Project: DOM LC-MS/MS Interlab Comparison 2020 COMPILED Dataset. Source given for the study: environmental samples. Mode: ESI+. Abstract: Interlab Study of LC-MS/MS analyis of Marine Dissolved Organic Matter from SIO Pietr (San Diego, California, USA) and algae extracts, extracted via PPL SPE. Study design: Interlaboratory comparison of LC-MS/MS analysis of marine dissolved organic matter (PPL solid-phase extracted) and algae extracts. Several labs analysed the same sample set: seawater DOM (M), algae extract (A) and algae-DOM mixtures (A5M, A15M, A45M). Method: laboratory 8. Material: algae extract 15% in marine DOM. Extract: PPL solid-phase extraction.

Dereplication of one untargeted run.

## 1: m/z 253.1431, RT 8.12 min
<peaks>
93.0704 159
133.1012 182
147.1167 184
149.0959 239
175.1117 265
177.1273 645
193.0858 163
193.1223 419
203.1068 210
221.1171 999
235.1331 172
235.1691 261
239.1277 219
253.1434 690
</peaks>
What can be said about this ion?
Composition C14H21O4+; not identified further.
Assigned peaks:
93.0704 C7H9+
133.1012 C10H13+
147.1167 C11H15+
149.0959 C10H13O+
175.1117 C12H15O+
177.1273 C12H17O+
193.0858 C11H13O3+
193.1223 C12H17O2+
203.1068 C13H15O2+
221.1171 C13H17O3+
235.1331 C14H19O3+
239.1277 C13H19O4+
253.1434 C14H21O4+ (precursor)

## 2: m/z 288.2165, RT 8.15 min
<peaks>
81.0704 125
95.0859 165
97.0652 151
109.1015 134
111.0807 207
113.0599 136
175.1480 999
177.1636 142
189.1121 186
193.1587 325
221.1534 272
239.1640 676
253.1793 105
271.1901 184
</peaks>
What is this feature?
Composition C15H30NO4+; not identified further.
Assigned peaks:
81.0704 C6H9+
95.0859 C7H11+
97.0652 C6H9O+
109.1015 C8H13+
111.0807 C7H11O+
113.0599 C6H9O2+
175.1480 C13H19+
177.1636 C13H21+
189.1121 C9H17O4+
193.1587 C13H21O+
221.1534 C14H21O2+
239.1640 C14H23O3+
253.1793 C15H25O3+
271.1901 C15H27O4+

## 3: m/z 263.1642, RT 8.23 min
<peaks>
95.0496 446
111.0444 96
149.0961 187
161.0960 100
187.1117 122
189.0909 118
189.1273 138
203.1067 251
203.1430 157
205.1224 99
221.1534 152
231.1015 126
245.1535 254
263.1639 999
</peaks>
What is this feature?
Composition C16H23O3+; not identified further.
Assigned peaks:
95.0496 C6H7O+
111.0444 C6H7O2+
149.0961 C10H13O+
161.0960 C11H13O+
187.1117 C13H15O+
189.0909 C12H13O2+
189.1273 C13H17O+
203.1067 C13H15O2+
203.1430 C14H19O+
205.1224 C13H17O2+
221.1534 C14H21O2+
245.1535 C16H21O2+
263.1639 C16H23O3+ (precursor)

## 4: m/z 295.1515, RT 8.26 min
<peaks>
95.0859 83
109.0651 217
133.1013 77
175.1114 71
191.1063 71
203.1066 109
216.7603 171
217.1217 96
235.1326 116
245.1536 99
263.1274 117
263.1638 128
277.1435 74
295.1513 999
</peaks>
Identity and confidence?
Composition C14H24NaO5+; not identified further. Another ion of the same compound would help confirm this.
Assigned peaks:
95.0859 C7H11+
109.0651 C7H9O+
133.1013 C10H13+
175.1114 C12H15O+
191.1063 C12H15O2+
203.1066 C13H15O2+
217.1217 C14H17O2+
235.1326 C14H19O3+
295.1513 C14H24NaO5+ (precursor)

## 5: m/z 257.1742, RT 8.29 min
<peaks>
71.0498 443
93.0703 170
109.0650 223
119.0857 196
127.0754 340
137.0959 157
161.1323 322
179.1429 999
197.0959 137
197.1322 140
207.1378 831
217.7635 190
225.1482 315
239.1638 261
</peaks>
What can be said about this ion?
C14H25O4+; most likely C14H24O4 as [M+H]+. No structure assigned.
Assigned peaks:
71.0498 C4H7O+
93.0703 C7H9+
109.0650 C7H9O+
119.0857 C9H11+
127.0754 C7H11O2+
137.0959 C9H13O+
161.1323 C12H17+
179.1429 C12H19O+
207.1378 C13H19O2+
225.1482 C13H21O3+
239.1638 C14H23O3+

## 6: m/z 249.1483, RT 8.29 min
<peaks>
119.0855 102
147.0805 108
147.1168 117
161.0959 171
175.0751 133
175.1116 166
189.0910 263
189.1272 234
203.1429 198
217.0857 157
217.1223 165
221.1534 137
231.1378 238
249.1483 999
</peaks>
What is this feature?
Composition C15H21O3+; not identified further. Class: Prenol lipids.
Assigned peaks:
119.0855 C9H11+
147.0805 C10H11O+
147.1168 C11H15+
161.0959 C11H13O+
175.0751 C11H11O2+
175.1116 C12H15O+
189.0910 C12H13O2+
189.1272 C13H17O+
203.1429 C14H19O+
217.1223 C14H17O2+
221.1534 C14H21O2+
231.1378 C15H19O2+
249.1483 C15H21O3+ (precursor)

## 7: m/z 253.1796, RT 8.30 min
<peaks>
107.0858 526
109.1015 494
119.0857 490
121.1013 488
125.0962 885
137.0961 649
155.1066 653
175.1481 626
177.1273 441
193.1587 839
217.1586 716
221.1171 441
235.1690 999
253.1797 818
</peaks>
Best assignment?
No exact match. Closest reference: 5-hydroxyculmorin, CC1(C)C(O)CCC2(C)C3C(O)CC2(C)C(O)C31 ([M+H-H2O]+ 237.1849), shifted by +15.9949 (+O). That gives C15H25O3+. The formula is firmer than the structure.
Assigned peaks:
107.0858 C8H11+
109.1015 C8H13+
119.0857 C9H11+
121.1013 C9H13+
125.0962 C8H13O+
137.0961 C9H13O+
175.1481 C13H19+
177.1273 C12H17O+
193.1587 C13H21O+
217.1586 C15H21O+
235.1690 C15H23O2+
253.1797 C15H25O3+ (precursor)

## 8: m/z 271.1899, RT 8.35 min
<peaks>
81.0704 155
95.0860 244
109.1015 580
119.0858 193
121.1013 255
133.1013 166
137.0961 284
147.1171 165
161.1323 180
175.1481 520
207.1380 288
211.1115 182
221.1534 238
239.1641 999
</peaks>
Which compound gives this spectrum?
C15H27O4+; most likely C15H26O4 as [M+H]+. No structure assigned.
Assigned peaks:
81.0704 C6H9+
95.0860 C7H11+
109.1015 C8H13+
119.0858 C9H11+
121.1013 C9H13+
133.1013 C10H13+
137.0961 C9H13O+
147.1171 C11H15+
161.1323 C12H17+
175.1481 C13H19+
207.1380 C13H19O2+
221.1534 C14H21O2+
239.1641 C14H23O3+

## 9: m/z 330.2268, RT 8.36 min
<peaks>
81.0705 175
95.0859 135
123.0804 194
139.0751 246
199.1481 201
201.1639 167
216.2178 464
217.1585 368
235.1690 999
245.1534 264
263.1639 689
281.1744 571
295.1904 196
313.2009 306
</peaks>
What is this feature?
Composition C17H32NO5+; not identified further.
Assigned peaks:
81.0705 C6H9+
95.0859 C7H11+
123.0804 C8H11O+
139.0751 C8H11O2+
199.1481 C15H19+
201.1639 C15H21+
217.1585 C15H21O+
235.1690 C15H23O2+
245.1534 C16H21O2+
263.1639 C16H23O3+
281.1744 C16H25O4+
295.1904 C17H27O4+
313.2009 C17H29O5+

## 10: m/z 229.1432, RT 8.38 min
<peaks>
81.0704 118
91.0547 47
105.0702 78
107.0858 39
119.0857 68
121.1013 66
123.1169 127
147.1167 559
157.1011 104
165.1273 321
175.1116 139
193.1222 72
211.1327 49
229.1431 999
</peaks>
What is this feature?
[M+H]+ of C12H20O4. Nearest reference: FA 12:2;O2; the fit is partial. (fatty acid).
Assigned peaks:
81.0704 C6H9+
91.0547 C7H7+
105.0702 C8H9+
107.0858 C8H11+
119.0857 C9H11+
121.1013 C9H13+
123.1169 C9H15+
147.1167 C11H15+
157.1011 C12H13+
165.1273 C11H17O+
175.1116 C12H15O+
193.1222 C12H17O2+
229.1431 C12H21O4+ (precursor)

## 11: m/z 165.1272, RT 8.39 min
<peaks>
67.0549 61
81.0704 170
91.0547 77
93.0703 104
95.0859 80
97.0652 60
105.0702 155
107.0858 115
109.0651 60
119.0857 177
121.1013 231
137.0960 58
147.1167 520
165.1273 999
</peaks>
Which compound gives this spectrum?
Composition C11H17O+; not identified further. Class: Organooxygen compounds. Possibly formed in the source.
Assigned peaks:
67.0549 C5H7+
81.0704 C6H9+
91.0547 C7H7+
93.0703 C7H9+
95.0859 C7H11+
97.0652 C6H9O+
105.0702 C8H9+
107.0858 C8H11+
109.0651 C7H9O+
119.0857 C9H11+
121.1013 C9H13+
137.0960 C9H13O+
147.1167 C11H15+
165.1273 C11H17O+ (precursor)

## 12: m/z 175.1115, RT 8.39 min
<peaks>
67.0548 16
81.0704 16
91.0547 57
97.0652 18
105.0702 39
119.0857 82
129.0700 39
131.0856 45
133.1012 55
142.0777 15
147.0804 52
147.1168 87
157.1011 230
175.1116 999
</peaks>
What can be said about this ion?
Composition C12H15O+; not identified further. Possibly formed in the source.
Assigned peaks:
67.0548 C5H7+
81.0704 C6H9+
91.0547 C7H7+
97.0652 C6H9O+
105.0702 C8H9+
119.0857 C9H11+
129.0700 C10H9+
131.0856 C10H11+
133.1012 C10H13+
147.0804 C10H11O+
147.1168 C11H15+
157.1011 C12H13+
175.1116 C12H15O+ (precursor)
